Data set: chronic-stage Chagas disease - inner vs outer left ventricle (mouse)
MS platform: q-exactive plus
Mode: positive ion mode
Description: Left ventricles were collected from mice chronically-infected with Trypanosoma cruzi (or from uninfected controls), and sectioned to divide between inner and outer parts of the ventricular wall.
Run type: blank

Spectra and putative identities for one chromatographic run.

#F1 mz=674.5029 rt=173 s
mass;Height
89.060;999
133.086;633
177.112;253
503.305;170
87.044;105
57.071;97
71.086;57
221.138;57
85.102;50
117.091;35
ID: C33H72NO12+; most likely C33H68O12 as [M+NH4]+. No structure assigned. Likely class: Organooxygen compounds. (p = 0.95).
Candidates for C33H68O12 [M+NH4]+, with the chance of each: CCCCCCCCCCCOCCOCCOCCOCCOCCOCCOCCOCCOCCOCCOCCO: 0.26 | CCCCCCCCCC(C)OCCOCCOCCOCCOCCOCCOCCOCCOCCOCCOCCO (in silico): 0.04 | none of these: 0.70
Assigned peaks: m/z 503.305 C22H47O12+ | m/z 221.138 C10H21O5+ | m/z 177.112 C8H17O4+ | m/z 133.086 C6H13O3+ | m/z 89.060 C4H9O2+ | m/z 87.044 C4H7O2+ | m/z 85.102 C6H13+ | m/z 71.086 C5H11+ | m/z 57.071 C4H9+

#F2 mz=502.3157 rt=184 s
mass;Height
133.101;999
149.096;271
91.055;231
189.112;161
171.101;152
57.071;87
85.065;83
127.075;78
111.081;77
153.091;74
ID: [M+NH4]+ of C29H40O6; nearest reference CCCc1ccc(C2OC(C(O)CO)C3OC(c4ccc(CCC)cc4)OC(CCC)C3O2)cc1, or a close isomer. (Benzenoids / Benzene and substituted derivatives).
Assigned peaks: m/z 189.112 C9H17O4+ | m/z 171.101 C9H15O3+ | m/z 153.091 C9H13O2+ | m/z 149.096 C10H13O+ | m/z 133.101 C10H13+ | m/z 91.055 C7H7+ | m/z 85.065 C5H9O+

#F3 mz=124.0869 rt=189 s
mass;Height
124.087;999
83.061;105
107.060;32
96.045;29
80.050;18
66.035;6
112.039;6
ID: Composition C6H10N3+; not identified further. Likely class: Diazines. (p = 1.00).
Assigned peaks: m/z 124.087 C6H10N3+ (precursor) | m/z 107.060 C6H7N2+ (loss of NH3) | m/z 83.061 C4H7N2+ (loss of C2H3N) | m/z 80.050 C5H6N+ (loss of CH4N2) | m/z 66.035 C4H4N+ (loss of C2H6N2)

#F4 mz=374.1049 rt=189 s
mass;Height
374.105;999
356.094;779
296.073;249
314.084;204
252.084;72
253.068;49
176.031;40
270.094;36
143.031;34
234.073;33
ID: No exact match. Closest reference: N-acetylneuraminate, CC(=O)NC1C(O)CC(O)(C(=O)O)OC1C(O)C(O)CO ([M+Na]+ 332.0952), shifted by +42.0106 (+C2H2O). 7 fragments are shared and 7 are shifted. So [M+Na]+ of C13H21NO10. Likely change: an acetyl group added. The link is tentative.
Assigned peaks: m/z 374.105 C13H21NNaO10+ (precursor) | m/z 356.094 C13H19NNaO9+ (loss of H2O) | m/z 314.084 C11H17NNaO8+ (loss of C2H4O2) | m/z 296.073 C11H15NNaO7+ (loss of C2H6O3) | m/z 270.094 C10H17NNaO6+ | m/z 253.068 C10H14NaO6+ | m/z 252.084 C10H15NNaO5+ | m/z 234.073 C10H13NNaO4+ | m/z 143.031 C4H8NaO4+

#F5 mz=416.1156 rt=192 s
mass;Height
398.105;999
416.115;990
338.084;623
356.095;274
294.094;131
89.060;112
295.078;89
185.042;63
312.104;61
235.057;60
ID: C15H23NNaO11+; most likely C15H23NO11 as [M+Na]+. No structure assigned. (p = 0.94).
Candidates for C15H23NO11 [M+Na]+, with the chance of each: CC(=O)NC1C(O)CC(O)(C(=O)O)OC1C(O)C(COC(C)=O)OC(C)=O: 0.16 | CC(=O)NC1C(O)CC(O)(C(=O)O)OC1C(OC(C)=O)C(O)COC(C)=O: 0.10 | none of these: 0.74
Assigned peaks: m/z 416.115 C15H23NNaO11+ (precursor) | m/z 398.105 C15H21NNaO10+ (loss of H2O) | m/z 356.095 C13H19NNaO9+ (loss of C2H4O2) | m/z 338.084 C13H17NNaO8+ (loss of C2H6O3) | m/z 312.104 C12H19NNaO7+ | m/z 295.078 C12H16NaO7+ | m/z 294.094 C12H17NNaO6+ | m/z 235.057 C10H12NaO5+ | m/z 185.042 C6H10NaO5+ | m/z 89.060 C4H9O2+

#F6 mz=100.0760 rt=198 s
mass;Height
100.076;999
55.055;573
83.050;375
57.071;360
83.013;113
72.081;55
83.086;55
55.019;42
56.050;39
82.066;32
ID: Composition C5H10NO+; not identified further. (p = 1.00).
Assigned peaks: m/z 100.076 C5H10NO+ (precursor) | m/z 83.050 C5H7O+ (loss of NH3) | m/z 82.066 C5H8N+ (loss of H2O) | m/z 72.081 C4H10N+ (loss of CO) | m/z 57.071 C4H9+ (loss of HNCO) | m/z 56.050 C3H6N+ (loss of C2H4O) | m/z 55.055 C4H7+ (loss of CH3NO) | m/z 55.019 C3H3O+ (loss of C2H7N)

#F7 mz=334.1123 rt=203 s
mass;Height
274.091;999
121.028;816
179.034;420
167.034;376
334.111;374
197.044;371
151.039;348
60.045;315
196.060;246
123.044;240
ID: Level 3: related to the [M+H-H2O]+ ion of N-acetylneuraminate, CC(=O)NC1C(O)CC(O)(C(=O)O)OC1C(O)C(O)CO, with +C2H2O (+42.0106 Da). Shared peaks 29, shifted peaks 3. Ion formula C13H20NO9+. The link is tentative.
Assigned peaks: m/z 334.111 C13H20NO9+ (precursor) | m/z 274.091 C11H16NO7+ (loss of C2H4O2) | m/z 197.044 C9H9O5+ | m/z 196.060 C9H10NO4+ | m/z 179.034 C9H7O4+ | m/z 167.034 C8H7O4+ | m/z 151.039 C8H7O3+ | m/z 123.044 C7H7O2+ | m/z 121.028 C7H5O2+ | m/z 60.045 C2H6NO+

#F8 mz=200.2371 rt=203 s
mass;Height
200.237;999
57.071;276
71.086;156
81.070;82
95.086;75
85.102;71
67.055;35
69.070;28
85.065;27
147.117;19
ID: Composition C13H30N+; not identified further. (p = 0.99).
Assigned peaks: m/z 200.237 C13H30N+ (precursor) | m/z 85.102 C6H13+ | m/z 71.086 C5H11+ | m/z 69.070 C5H9+ | m/z 57.071 C4H9+

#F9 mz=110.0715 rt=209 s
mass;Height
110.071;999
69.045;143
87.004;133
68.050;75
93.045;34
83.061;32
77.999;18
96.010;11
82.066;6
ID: Composition C5H8N3+; not identified further. (p = 1.00).
Assigned peaks: m/z 110.071 C5H8N3+ (precursor) | m/z 93.045 C5H5N2+ (loss of NH3) | m/z 83.061 C4H7N2+ (loss of HCN) | m/z 69.045 C3H5N2+ (loss of C2H3N) | m/z 68.050 C4H6N+ (loss of CH2N2)

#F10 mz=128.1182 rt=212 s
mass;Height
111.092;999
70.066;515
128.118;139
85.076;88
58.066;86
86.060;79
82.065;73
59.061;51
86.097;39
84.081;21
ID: Composition C6H14N3+; not identified further. (p = 1.00).
Candidates for C6H13N3 [M+H]+, with the chance of each: (2-methyl-1,4,5,6-tetrahydropyrimidin-6-yl)methanamine, CC1=NCCC(CN)N1: 0.12 | 3-(3-aminopropylamino)propanenitrile, N#CCCNCCCN: 0.06 | none of these: 0.82
Assigned peaks: m/z 128.118 C6H14N3+ (precursor) | m/z 111.092 C6H11N2+ (loss of NH3) | m/z 85.076 C4H9N2+ (loss of C2H5N) | m/z 82.065 C5H8N+ (loss of CH6N2) | m/z 70.066 C4H8N+ (loss of C2H6N2) | m/z 59.061 C2H7N2+ (loss of C4H7N) | m/z 58.066 C3H8N+ (loss of C3H6N2)

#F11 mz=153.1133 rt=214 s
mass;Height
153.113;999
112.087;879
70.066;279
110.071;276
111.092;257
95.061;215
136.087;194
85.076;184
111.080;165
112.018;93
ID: Composition C7H13N4+; not identified further. (p = 1.00).
Assigned peaks: m/z 153.113 C7H13N4+ (precursor) | m/z 136.087 C7H10N3+ (loss of NH3) | m/z 112.087 C5H10N3+ (loss of C2H3N) | m/z 111.092 C6H11N2+ (loss of CH2N2) | m/z 110.071 C5H8N3+ (loss of C2H5N) | m/z 95.061 C5H7N2+ (loss of C2H6N2) | m/z 85.076 C4H9N2+ (loss of C3H4N2) | m/z 70.066 C4H8N+ (loss of C3H5N3)

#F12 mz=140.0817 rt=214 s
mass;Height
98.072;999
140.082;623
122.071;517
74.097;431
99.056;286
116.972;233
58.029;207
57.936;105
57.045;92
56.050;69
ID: C6H10N3O+; most likely C6H9N3O as [M+H]+. No structure assigned. Likely class: Organonitrogen compounds. (p = 0.98).
Assigned peaks: m/z 140.082 C6H10N3O+ (precursor) | m/z 122.071 C6H8N3+ (loss of H2O) | m/z 99.056 C4H7N2O+ (loss of C2H3N) | m/z 98.072 C4H8N3+ (loss of C2H2O) | m/z 58.029 C2H4NO+ (loss of C4H6N2) | m/z 57.045 C2H5N2+ (loss of C4H5NO) | m/z 56.050 C3H6N+ (loss of C3H4N2O)

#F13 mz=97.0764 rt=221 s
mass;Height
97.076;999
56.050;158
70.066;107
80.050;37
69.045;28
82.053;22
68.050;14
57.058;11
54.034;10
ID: Composition C5H9N2+; not identified further. (p = 1.00).
Assigned peaks: m/z 97.076 C5H9N2+ (precursor) | m/z 80.050 C5H6N+ (loss of NH3) | m/z 70.066 C4H8N+ (loss of HCN) | m/z 69.045 C3H5N2+ (loss of C2H4) | m/z 68.050 C4H6N+ (loss of CH3N) | m/z 56.050 C3H6N+ (loss of C2H3N) | m/z 54.034 C3H4N+ (loss of C2H5N)

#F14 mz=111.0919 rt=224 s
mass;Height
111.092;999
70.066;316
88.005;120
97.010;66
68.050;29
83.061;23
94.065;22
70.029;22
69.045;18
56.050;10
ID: Composition C6H11N2+; not identified further. (p = 1.00).
Assigned peaks: m/z 111.092 C6H11N2+ (precursor) | m/z 94.065 C6H8N+ (loss of NH3) | m/z 83.061 C4H7N2+ (loss of C2H4) | m/z 70.066 C4H8N+ (loss of C2H3N) | m/z 69.045 C3H5N2+ (loss of C3H6) | m/z 68.050 C4H6N+ (loss of C2H5N)

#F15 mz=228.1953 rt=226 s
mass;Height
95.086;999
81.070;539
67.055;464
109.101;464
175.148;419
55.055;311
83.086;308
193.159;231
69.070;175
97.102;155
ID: Composition C13H26NO2+; not identified further. (p = 1.00).
Assigned peaks: m/z 193.159 C13H21O+ (loss of H2O + NH3) | m/z 175.148 C13H19+ (loss of 2 H2O + NH3) | m/z 109.101 C8H13+ | m/z 97.102 C7H13+ | m/z 95.086 C7H11+ | m/z 83.086 C6H11+ | m/z 81.070 C6H9+ | m/z 69.070 C5H9+ | m/z 67.055 C5H7+ | m/z 55.055 C4H7+

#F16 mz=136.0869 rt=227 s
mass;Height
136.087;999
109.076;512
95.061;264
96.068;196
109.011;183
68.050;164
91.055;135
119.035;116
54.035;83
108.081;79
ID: Composition C7H10N3+; not identified further. (p = 1.00).
Assigned peaks: m/z 136.087 C7H10N3+ (precursor) | m/z 109.076 C6H9N2+ (loss of HCN) | m/z 95.061 C5H7N2+ (loss of C2H3N) | m/z 68.050 C4H6N+ (loss of C3H4N2) | m/z 54.035 C3H4N+ (loss of C4H6N2)

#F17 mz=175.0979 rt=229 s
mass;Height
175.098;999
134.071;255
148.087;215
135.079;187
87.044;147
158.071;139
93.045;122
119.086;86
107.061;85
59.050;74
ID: Tentative composition C9H11N4+. (p = 0.84).
Assigned peaks: m/z 175.098 C9H11N4+ (precursor) | m/z 158.071 C9H8N3+ (loss of NH3) | m/z 148.087 C8H10N3+ (loss of HCN) | m/z 135.079 C7H9N3+• | m/z 134.071 C7H8N3+ (loss of C2H3N) | m/z 107.061 C6H7N2+ (loss of C3H4N2) | m/z 93.045 C5H5N2+ (loss of C4H6N2)

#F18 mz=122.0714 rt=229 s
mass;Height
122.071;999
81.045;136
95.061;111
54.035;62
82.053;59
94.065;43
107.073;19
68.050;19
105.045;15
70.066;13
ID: Composition C6H8N3+; not identified further. (p = 1.00).
Assigned peaks: m/z 122.071 C6H8N3+ (precursor) | m/z 105.045 C6H5N2+ (loss of NH3) | m/z 95.061 C5H7N2+ (loss of HCN) | m/z 81.045 C4H5N2+ (loss of C2H3N) | m/z 68.050 C4H6N+ (loss of C2H2N2) | m/z 54.035 C3H4N+ (loss of C3H4N2)

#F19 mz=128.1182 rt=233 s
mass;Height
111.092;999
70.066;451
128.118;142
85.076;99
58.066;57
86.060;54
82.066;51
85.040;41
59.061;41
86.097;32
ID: Composition C6H14N3+; not identified further. (p = 1.00).
Candidates for C6H13N3 [M+H]+, with the chance of each: (2-methyl-1,4,5,6-tetrahydropyrimidin-6-yl)methanamine, CC1=NCCC(CN)N1: 0.12 | 3-(3-aminopropylamino)propanenitrile, N#CCCNCCCN: 0.06 | none of these: 0.82
Assigned peaks: m/z 128.118 C6H14N3+ (precursor) | m/z 111.092 C6H11N2+ (loss of NH3) | m/z 85.076 C4H9N2+ (loss of C2H5N) | m/z 82.066 C5H8N+ (loss of CH6N2) | m/z 70.066 C4H8N+ (loss of C2H6N2) | m/z 59.061 C2H7N2+ (loss of C4H7N) | m/z 58.066 C3H8N+ (loss of C3H6N2)

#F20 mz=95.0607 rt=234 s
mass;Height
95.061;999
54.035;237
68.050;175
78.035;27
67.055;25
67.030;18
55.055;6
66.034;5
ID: Composition C5H7N2+; not identified further. Likely class: Organonitrogen compounds. (p = 1.00).
Assigned peaks: m/z 95.061 C5H7N2+ (precursor) | m/z 78.035 C5H4N+ (loss of NH3) | m/z 68.050 C4H6N+ (loss of HCN) | m/z 67.030 C3H3N2+ (loss of C2H4) | m/z 54.035 C3H4N+ (loss of C2H3N)
